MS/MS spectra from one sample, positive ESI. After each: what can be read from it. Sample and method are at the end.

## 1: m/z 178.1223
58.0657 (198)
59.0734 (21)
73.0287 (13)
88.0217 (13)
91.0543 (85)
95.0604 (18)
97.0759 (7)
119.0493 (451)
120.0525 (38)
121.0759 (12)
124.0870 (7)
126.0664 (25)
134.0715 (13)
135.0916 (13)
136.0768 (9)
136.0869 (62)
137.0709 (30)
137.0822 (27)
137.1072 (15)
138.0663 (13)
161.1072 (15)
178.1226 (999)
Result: Composition C11H16NO+; not identified further. Retention time: 384 s.
Ranked candidates for C11H16NO [M]+: 8% (2-formylphenyl)methyl-trimethylazanium, C[N+](C)(C)Cc1ccccc1C=O | 5% (3-formylphenyl)methyl-trimethylazanium, C[N+](C)(C)Cc1cccc(C=O)c1 | 87% something else
Peaks: 178.1226: C11H16NO+ (precursor) | 119.0493: C8H7O+ (loss of C3H9N) | 91.0543: C7H7+ (loss of C4H9NO) | 58.0657: C3H8N+

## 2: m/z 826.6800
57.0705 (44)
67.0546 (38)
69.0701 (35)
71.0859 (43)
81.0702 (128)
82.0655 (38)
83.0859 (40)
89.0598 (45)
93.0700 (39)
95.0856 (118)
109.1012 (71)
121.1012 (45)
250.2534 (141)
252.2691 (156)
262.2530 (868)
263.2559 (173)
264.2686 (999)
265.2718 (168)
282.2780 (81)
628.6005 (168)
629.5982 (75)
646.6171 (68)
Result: Likely formula C48H91NO9 ([M+H]+, ion C48H92NO9+). Likely class: Sphingolipids. Retention time: 361 s.
Peaks: 646.6171: C42H80NO3+ | 282.2780: C18H36NO+ | 264.2686: C18H34N+ | 262.2530: C18H32N+ | 252.2691: C17H34N+ | 250.2534: C17H32N+ | 121.1012: C9H13+ | 109.1012: C8H13+ | 95.0856: C7H11+ | 81.0702: C6H9+ | 71.0859: C5H11+ | 57.0705: C4H9+

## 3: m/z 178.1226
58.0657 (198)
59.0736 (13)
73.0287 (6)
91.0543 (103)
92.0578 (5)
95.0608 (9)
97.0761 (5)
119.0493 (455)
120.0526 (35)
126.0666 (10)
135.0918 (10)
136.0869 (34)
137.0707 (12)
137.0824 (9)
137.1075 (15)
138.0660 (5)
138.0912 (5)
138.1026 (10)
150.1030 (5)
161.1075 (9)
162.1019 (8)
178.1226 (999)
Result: Composition C11H16NO+; not identified further. Retention time: 406 s.
Ranked candidates for C11H16NO [M]+: 8% (2-formylphenyl)methyl-trimethylazanium, C[N+](C)(C)Cc1ccccc1C=O | 5% (3-formylphenyl)methyl-trimethylazanium, C[N+](C)(C)Cc1cccc(C=O)c1 | 87% something else
Peaks: 178.1226: C11H16NO+ (precursor) | 119.0493: C8H7O+ (loss of C3H9N) | 91.0543: C7H7+ (loss of C4H9NO) | 58.0657: C3H8N+

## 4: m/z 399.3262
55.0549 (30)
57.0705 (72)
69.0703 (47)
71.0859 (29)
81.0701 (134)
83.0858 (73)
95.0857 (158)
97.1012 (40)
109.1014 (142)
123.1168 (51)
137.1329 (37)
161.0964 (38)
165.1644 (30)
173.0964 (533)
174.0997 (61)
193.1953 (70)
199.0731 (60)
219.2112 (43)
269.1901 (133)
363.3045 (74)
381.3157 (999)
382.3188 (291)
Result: Likely formula C27H42O2 ([M+H]+, ion C27H43O2+). Likely class: Steroids and steroid derivatives. Retention time: 352 s.
Ranked candidates for C27H42O2 [M+H]+: 11% CC(C)CCCC(C)C1CCC2C3=C(CCC21C)C1(C)CCC(O)CC1=CC3=O | 3% CC(C)CCCC(C)C1CCC2C3C=CC4=CC(=O)C(O)CC4(C)C3CCC12C | 86% something else
Peaks: 381.3157: C27H41O+ (loss of H2O) | 363.3045: C27H39+ (loss of 2 H2O) | 269.1901: C19H25O+ | 219.2112: C16H27+ | 193.1953: C14H25+ | 173.0964: C12H13O+ | 123.1168: C9H15+ | 109.1014: C8H13+ | 97.1012: C7H13+ | 95.0857: C7H11+ | 83.0858: C6H11+ | 81.0701: C6H9+ | 69.0703: C5H9+ | 57.0705: C4H9+

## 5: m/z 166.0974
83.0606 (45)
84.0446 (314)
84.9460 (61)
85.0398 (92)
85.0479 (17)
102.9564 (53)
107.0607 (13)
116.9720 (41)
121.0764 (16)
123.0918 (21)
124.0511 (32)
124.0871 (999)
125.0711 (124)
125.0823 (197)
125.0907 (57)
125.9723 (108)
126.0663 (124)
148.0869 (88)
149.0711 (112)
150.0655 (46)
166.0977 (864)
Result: Composition C8H12N3O+; not identified further. Retention time: 357 s.
Peaks: 166.0977: C8H12N3O+ (precursor) | 150.0655: C7H8N3O+ (loss of CH4) | 149.0711: C8H9N2O+ (loss of NH3) | 148.0869: C8H10N3+ (loss of H2O) | 126.0663: C5H8N3O+ (loss of C3H4) | 125.0711: C6H9N2O+ (loss of C2H3N) | 124.0871: C6H10N3+ (loss of C2H2O) | 85.0398: C3H5N2O+ (loss of C5H7N) | 84.0446: C4H6NO+ (loss of C4H6N2) | 83.0606: C4H7N2+ (loss of C4H5NO)

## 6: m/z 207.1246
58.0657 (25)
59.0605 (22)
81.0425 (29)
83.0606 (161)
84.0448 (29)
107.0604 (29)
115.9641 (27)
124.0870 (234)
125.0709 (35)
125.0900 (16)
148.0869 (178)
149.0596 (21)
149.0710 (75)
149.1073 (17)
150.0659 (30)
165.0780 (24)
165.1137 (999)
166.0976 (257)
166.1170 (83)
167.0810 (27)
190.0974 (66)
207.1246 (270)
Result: Likely formula C10H14N4O ([M+H]+, ion C10H15N4O+). Retention time: 420 s.
Peaks: 207.1246: C10H15N4O+ (precursor) | 190.0974: C10H12N3O+ (loss of NH3) | 166.0976: C8H12N3O+ (loss of C2H3N) | 165.1137: C8H13N4+ (loss of C2H2O) | 149.0710: C8H9N2O+ (loss of C2H6N2) | 148.0869: C8H10N3+ (loss of C2H5NO) | 124.0870: C6H10N3+ (loss of C4H5NO) | 83.0606: C4H7N2+

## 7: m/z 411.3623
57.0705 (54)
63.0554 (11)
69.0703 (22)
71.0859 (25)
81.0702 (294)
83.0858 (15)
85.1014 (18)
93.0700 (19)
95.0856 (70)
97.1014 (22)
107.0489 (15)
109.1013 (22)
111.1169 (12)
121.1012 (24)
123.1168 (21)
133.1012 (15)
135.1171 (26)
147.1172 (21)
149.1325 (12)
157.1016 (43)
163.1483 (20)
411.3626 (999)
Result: Composition C29H47O+; not identified further. Likely class: Steroids and steroid derivatives. Retention time: 375 s.
Peaks: 411.3626: C29H47O+ (precursor) | 163.1483: C12H19+ | 157.1016: C12H13+ | 149.1325: C11H17+ | 147.1172: C11H15+ | 135.1171: C10H15+ | 133.1012: C10H13+ | 123.1168: C9H15+ | 121.1012: C9H13+ | 109.1013: C8H13+ | 107.0489: C7H7O+ | 97.1014: C7H13+ | 95.0856: C7H11+ | 93.0700: C7H9+ | 85.1014: C6H13+ | 83.0858: C6H11+ | 81.0702: C6H9+ | 71.0859: C5H11+ | 69.0703: C5H9+ | 57.0705: C4H9+

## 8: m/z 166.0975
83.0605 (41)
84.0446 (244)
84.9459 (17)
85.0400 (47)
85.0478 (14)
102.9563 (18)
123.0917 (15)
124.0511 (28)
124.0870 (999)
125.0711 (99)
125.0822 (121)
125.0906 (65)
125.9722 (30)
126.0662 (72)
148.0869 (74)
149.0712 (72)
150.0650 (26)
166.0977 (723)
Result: Composition C8H12N3O+; not identified further. Retention time: 345 s.
Peaks: 166.0977: C8H12N3O+ (precursor) | 149.0712: C8H9N2O+ (loss of NH3) | 148.0869: C8H10N3+ (loss of H2O) | 126.0662: C5H8N3O+ (loss of C3H4) | 125.0711: C6H9N2O+ (loss of C2H3N) | 124.0870: C6H10N3+ (loss of C2H2O) | 85.0400: C3H5N2O+ (loss of C5H7N) | 84.0446: C4H6NO+ (loss of C4H6N2) | 83.0605: C4H7N2+ (loss of C4H5NO)

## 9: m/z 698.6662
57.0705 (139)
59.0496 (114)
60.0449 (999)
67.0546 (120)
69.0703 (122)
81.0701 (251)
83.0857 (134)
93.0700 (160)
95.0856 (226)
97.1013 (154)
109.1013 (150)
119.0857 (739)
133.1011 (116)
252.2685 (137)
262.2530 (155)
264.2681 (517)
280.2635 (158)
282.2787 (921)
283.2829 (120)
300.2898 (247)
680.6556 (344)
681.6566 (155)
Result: Composition C43H88NO5+; not identified further. Likely class: Sphingolipids. Retention time: 374 s.
Peaks: 680.6556: C43H86NO4+ (loss of H2O) | 300.2898: C18H38NO2+ | 282.2787: C18H36NO+ | 280.2635: C18H34NO+ | 264.2681: C18H34N+ | 262.2530: C18H32N+ | 252.2685: C17H34N+ | 133.1011: C10H13+ | 119.0857: C9H11+ | 109.1013: C8H13+ | 97.1013: C7H13+ | 95.0856: C7H11+ | 93.0700: C7H9+ | 83.0857: C6H11+ | 81.0701: C6H9+ | 69.0703: C5H9+ | 67.0546: C5H7+ | 60.0449: C2H6NO+ | 59.0496: C3H7O+ | 57.0705: C4H9+

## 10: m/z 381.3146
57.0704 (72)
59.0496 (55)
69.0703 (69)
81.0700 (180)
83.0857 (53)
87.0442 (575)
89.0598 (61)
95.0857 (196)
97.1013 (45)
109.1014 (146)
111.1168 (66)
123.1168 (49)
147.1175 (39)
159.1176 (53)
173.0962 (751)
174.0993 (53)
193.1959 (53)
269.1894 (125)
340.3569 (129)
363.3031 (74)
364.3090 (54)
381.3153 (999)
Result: Composition C27H41O+; not identified further. This ion alone may not settle the call. Retention time: 352 s.
Peaks: 381.3153: C27H41O+ (precursor) | 363.3031: C27H39+ (loss of H2O) | 269.1894: C19H25O+ | 193.1959: C14H25+ | 173.0962: C12H13O+ | 159.1176: C12H15+ | 147.1175: C11H15+ | 123.1168: C9H15+ | 111.1168: C8H15+ | 109.1014: C8H13+ | 97.1013: C7H13+ | 95.0857: C7H11+ | 83.0857: C6H11+ | 81.0700: C6H9+ | 69.0703: C5H9+ | 59.0496: C3H7O+ | 57.0704: C4H9+

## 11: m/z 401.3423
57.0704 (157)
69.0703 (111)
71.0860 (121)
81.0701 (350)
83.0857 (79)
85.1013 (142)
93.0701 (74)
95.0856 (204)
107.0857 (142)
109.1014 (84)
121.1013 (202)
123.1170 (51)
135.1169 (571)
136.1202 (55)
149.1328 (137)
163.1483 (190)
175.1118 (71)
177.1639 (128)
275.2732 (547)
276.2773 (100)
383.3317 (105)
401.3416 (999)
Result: Composition C27H45O2+; not identified further. Retention time: 349 s.
Peaks: 401.3416: C27H45O2+ (precursor) | 383.3317: C27H43O+ (loss of H2O) | 275.2732: C20H35+ | 177.1639: C13H21+ | 175.1118: C12H15O+ | 163.1483: C12H19+ | 149.1328: C11H17+ | 135.1169: C10H15+ | 123.1170: C9H15+ | 121.1013: C9H13+ | 109.1014: C8H13+ | 107.0857: C8H11+ | 95.0856: C7H11+ | 93.0701: C7H9+ | 85.1013: C6H13+ | 83.0857: C6H11+ | 81.0701: C6H9+ | 71.0860: C5H11+ | 69.0703: C5H9+ | 57.0704: C4H9+

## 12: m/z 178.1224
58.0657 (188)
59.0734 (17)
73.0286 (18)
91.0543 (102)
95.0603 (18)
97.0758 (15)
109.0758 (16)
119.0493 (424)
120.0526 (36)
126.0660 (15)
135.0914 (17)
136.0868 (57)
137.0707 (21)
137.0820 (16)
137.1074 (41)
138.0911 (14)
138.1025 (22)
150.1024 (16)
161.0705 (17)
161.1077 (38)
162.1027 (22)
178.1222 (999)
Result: Composition C11H16NO+; not identified further. Retention time: 427 s.
Ranked candidates for C11H16NO [M]+: 8% (2-formylphenyl)methyl-trimethylazanium, C[N+](C)(C)Cc1ccccc1C=O | 5% (3-formylphenyl)methyl-trimethylazanium, C[N+](C)(C)Cc1cccc(C=O)c1 | 87% something else
Peaks: 178.1222: C11H16NO+ (precursor) | 119.0493: C8H7O+ (loss of C3H9N) | 91.0543: C7H7+ (loss of C4H9NO) | 58.0657: C3H8N+

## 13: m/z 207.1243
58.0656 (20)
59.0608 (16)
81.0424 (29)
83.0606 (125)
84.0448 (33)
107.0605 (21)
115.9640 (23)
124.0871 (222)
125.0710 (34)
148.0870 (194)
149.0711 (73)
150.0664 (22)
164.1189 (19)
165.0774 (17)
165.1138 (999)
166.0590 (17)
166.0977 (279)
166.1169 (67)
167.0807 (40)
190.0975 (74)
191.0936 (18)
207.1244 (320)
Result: Likely formula C10H14N4O ([M+H]+, ion C10H15N4O+). Retention time: 431 s.
Peaks: 207.1244: C10H15N4O+ (precursor) | 190.0975: C10H12N3O+ (loss of NH3) | 166.0977: C8H12N3O+ (loss of C2H3N) | 165.1138: C8H13N4+ (loss of C2H2O) | 149.0711: C8H9N2O+ (loss of C2H6N2) | 148.0870: C8H10N3+ (loss of C2H5NO) | 124.0871: C6H10N3+ (loss of C4H5NO) | 83.0606: C4H7N2+

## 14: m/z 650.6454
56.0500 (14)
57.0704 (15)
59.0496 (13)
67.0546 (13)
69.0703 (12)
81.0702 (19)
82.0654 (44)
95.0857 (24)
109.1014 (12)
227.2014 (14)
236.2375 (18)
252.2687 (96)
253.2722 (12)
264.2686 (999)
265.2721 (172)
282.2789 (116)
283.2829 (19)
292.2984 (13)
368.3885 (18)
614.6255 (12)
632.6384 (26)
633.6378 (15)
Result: ceramide; Cer 18:1;O2/24:0; C42H83NO3; [M+H]+. Double-bond positions are not determined. Retention time: 387 s.
Peaks: 282.2789: C18H36NO+ | 264.2686: C18H34N+ | 252.2687: C17H34N+ | 82.0654: C5H8N+

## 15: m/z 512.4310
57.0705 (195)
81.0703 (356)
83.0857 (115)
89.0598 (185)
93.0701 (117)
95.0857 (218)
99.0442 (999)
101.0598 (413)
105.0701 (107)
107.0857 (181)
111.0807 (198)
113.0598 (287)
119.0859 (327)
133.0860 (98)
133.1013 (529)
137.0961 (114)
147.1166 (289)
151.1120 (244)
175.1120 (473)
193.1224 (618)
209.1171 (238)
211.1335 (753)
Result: Ion formula probably C30H58NO5+. Retention time: 357 s.
Peaks: 211.1335: C12H19O3+ | 209.1171: C12H17O3+ | 193.1224: C12H17O2+ | 175.1120: C12H15O+ | 151.1120: C10H15O+ | 147.1166: C11H15+ | 137.0961: C9H13O+ | 133.1013: C10H13+ | 119.0859: C9H11+ | 113.0598: C6H9O2+ | 111.0807: C7H11O+ | 107.0857: C8H11+ | 105.0701: C8H9+ | 101.0598: C5H9O2+ | 99.0442: C5H7O2+ | 95.0857: C7H11+ | 93.0701: C7H9+ | 83.0857: C6H11+ | 81.0703: C6H9+ | 57.0705: C4H9+

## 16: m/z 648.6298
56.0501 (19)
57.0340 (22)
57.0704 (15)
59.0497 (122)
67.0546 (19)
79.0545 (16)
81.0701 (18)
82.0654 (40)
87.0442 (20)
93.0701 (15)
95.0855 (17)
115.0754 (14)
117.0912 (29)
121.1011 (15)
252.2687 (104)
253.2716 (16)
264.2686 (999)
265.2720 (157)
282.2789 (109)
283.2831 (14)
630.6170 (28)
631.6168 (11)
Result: Cer 18:1;O2/24:1, C42H81NO3, [M+H]+; ceramide by its class-specific fragments. Retention time: 411 s.
Peaks: 282.2789: C18H36NO+ | 264.2686: C18H34N+ | 252.2687: C17H34N+ | 82.0654: C5H8N+ | 59.0497: C3H7O+

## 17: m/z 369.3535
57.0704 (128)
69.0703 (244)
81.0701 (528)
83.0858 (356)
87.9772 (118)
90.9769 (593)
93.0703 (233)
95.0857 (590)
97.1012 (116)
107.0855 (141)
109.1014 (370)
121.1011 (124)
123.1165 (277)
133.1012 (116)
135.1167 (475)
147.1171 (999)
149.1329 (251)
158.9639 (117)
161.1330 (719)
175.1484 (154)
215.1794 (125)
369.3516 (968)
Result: Composition C27H45+; not identified further. Likely class: Steroids and steroid derivatives. Retention time: 402 s.
Peaks: 369.3516: C27H45+ (precursor) | 215.1794: C16H23+ | 175.1484: C13H19+ | 161.1330: C12H17+ | 149.1329: C11H17+ | 147.1171: C11H15+ | 135.1167: C10H15+ | 133.1012: C10H13+ | 123.1165: C9H15+ | 121.1011: C9H13+ | 109.1014: C8H13+ | 107.0855: C8H11+ | 97.1012: C7H13+ | 95.0857: C7H11+ | 93.0703: C7H9+ | 83.0858: C6H11+ | 81.0701: C6H9+ | 69.0703: C5H9+ | 57.0704: C4H9+

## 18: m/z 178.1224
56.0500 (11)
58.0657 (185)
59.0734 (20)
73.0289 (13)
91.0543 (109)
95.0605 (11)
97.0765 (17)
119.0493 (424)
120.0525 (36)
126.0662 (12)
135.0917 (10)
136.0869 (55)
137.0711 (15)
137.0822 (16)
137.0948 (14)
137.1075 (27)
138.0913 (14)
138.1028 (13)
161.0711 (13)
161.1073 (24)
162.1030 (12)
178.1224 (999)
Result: Composition C11H16NO+; not identified further. Retention time: 416 s.
Ranked candidates for C11H16NO [M]+: 8% (2-formylphenyl)methyl-trimethylazanium, C[N+](C)(C)Cc1ccccc1C=O | 5% (3-formylphenyl)methyl-trimethylazanium, C[N+](C)(C)Cc1cccc(C=O)c1 | 87% something else
Peaks: 178.1224: C11H16NO+ (precursor) | 119.0493: C8H7O+ (loss of C3H9N) | 91.0543: C7H7+ (loss of C4H9NO) | 58.0657: C3H8N+

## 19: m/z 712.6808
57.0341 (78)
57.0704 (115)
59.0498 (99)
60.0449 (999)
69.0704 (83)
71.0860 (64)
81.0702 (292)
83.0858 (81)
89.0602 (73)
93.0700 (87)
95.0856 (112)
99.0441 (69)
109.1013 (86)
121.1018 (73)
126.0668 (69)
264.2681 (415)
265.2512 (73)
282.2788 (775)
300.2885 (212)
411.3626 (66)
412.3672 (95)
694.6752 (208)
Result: Likely formula C44H89NO5 ([M+H]+, ion C44H90NO5+). Likely class: Sphingolipids. Retention time: 365 s.
Peaks: 694.6752: C44H88NO4+ (loss of H2O) | 300.2885: C18H38NO2+ | 282.2788: C18H36NO+ | 264.2681: C18H34N+ | 121.1018: C9H13+ | 109.1013: C8H13+ | 99.0441: C5H7O2+ | 95.0856: C7H11+ | 93.0700: C7H9+ | 83.0858: C6H11+ | 81.0702: C6H9+ | 71.0860: C5H11+ | 69.0704: C5H9+ | 60.0449: C2H6NO+ | 59.0498: C3H7O+ | 57.0704: C4H9+ | 57.0341: C3H5O+

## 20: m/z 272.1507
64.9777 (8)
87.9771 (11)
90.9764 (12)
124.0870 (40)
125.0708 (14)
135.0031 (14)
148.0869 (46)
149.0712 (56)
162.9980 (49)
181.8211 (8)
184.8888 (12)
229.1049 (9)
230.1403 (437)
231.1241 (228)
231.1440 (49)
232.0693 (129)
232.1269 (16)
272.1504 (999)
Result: Composition C14H18N5O+; not identified further. This ion alone may not settle the call. Retention time: 416 s.
Peaks: 272.1504: C14H18N5O+ (precursor) | 231.1241: C12H15N4O+ (loss of C2H3N) | 230.1403: C12H16N5+ (loss of C2H2O) | 149.0712: C8H9N2O+ | 148.0869: C8H10N3+ | 124.0870: C6H10N3+

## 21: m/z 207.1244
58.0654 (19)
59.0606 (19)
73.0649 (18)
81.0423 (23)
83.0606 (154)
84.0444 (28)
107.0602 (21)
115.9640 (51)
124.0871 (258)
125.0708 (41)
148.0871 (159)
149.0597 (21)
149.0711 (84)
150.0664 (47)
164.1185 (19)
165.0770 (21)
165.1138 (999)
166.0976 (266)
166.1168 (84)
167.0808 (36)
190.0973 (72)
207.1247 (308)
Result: Composition C10H15N4O+; not identified further. Retention time: 398 s.
Peaks: 207.1247: C10H15N4O+ (precursor) | 190.0973: C10H12N3O+ (loss of NH3) | 166.0976: C8H12N3O+ (loss of C2H3N) | 165.1138: C8H13N4+ (loss of C2H2O) | 150.0664: C7H8N3O+ (loss of C3H7N) | 149.0711: C8H9N2O+ (loss of C2H6N2) | 148.0871: C8H10N3+ (loss of C2H5NO) | 125.0708: C6H9N2O+ (loss of C4H6N2) | 124.0871: C6H10N3+ (loss of C4H5NO) | 83.0606: C4H7N2+

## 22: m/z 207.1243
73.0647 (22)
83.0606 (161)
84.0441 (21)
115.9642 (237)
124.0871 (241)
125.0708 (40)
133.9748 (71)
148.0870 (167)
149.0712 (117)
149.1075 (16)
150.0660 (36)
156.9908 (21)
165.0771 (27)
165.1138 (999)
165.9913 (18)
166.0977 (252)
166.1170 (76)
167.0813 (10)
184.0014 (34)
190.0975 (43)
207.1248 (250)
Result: Composition C10H15N4O+; not identified further. Retention time: 377 s.
Peaks: 207.1248: C10H15N4O+ (precursor) | 190.0975: C10H12N3O+ (loss of NH3) | 166.0977: C8H12N3O+ (loss of C2H3N) | 165.1138: C8H13N4+ (loss of C2H2O) | 149.0712: C8H9N2O+ (loss of C2H6N2) | 148.0870: C8H10N3+ (loss of C2H5NO) | 125.0708: C6H9N2O+ (loss of C4H6N2) | 124.0871: C6H10N3+ (loss of C4H5NO) | 83.0606: C4H7N2+

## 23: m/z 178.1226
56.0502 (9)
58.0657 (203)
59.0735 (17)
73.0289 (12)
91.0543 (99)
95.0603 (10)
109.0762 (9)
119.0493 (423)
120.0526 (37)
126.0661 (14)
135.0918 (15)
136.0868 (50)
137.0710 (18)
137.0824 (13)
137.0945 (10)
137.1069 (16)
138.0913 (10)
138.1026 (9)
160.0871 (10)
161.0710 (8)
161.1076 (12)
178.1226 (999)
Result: Composition C11H16NO+; not identified further. Retention time: 395 s.
Ranked candidates for C11H16NO [M]+: 8% (2-formylphenyl)methyl-trimethylazanium, C[N+](C)(C)Cc1ccccc1C=O | 5% (3-formylphenyl)methyl-trimethylazanium, C[N+](C)(C)Cc1cccc(C=O)c1 | 87% something else
Peaks: 178.1226: C11H16NO+ (precursor) | 119.0493: C8H7O+ (loss of C3H9N) | 91.0543: C7H7+ (loss of C4H9NO) | 58.0657: C3H8N+

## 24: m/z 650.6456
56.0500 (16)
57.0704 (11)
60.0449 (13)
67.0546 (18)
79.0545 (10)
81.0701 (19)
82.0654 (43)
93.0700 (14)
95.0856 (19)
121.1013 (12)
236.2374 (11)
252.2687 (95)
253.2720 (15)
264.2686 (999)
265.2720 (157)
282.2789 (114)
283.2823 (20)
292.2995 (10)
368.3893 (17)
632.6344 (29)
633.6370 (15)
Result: Lipid: Cer 18:1;O2/24:0 (C42H83NO3, [M+H]+). Retention time: 376 s.
Peaks: 282.2789: C18H36NO+ | 264.2686: C18H34N+ | 252.2687: C17H34N+ | 82.0654: C5H8N+

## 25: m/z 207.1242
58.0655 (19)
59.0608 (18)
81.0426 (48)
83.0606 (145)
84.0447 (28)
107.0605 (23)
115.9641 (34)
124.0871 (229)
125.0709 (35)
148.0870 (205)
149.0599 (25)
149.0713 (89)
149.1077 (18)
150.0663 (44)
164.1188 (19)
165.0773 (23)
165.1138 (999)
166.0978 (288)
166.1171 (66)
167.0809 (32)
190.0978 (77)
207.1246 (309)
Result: Likely formula C10H14N4O ([M+H]+, ion C10H15N4O+). Retention time: 409 s.
Peaks: 207.1246: C10H15N4O+ (precursor) | 190.0978: C10H12N3O+ (loss of NH3) | 166.0978: C8H12N3O+ (loss of C2H3N) | 165.1138: C8H13N4+ (loss of C2H2O) | 150.0663: C7H8N3O+ (loss of C3H7N) | 149.0713: C8H9N2O+ (loss of C2H6N2) | 148.0870: C8H10N3+ (loss of C2H5NO) | 124.0871: C6H10N3+ (loss of C4H5NO) | 83.0606: C4H7N2+

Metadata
Source: Homo sapiens
Instrument: Q Exactive
Sample: method: C18 reverse phase, positive ESI, Q Exactive; material: feces; extract: ethanol-water (9:1); time: day 7
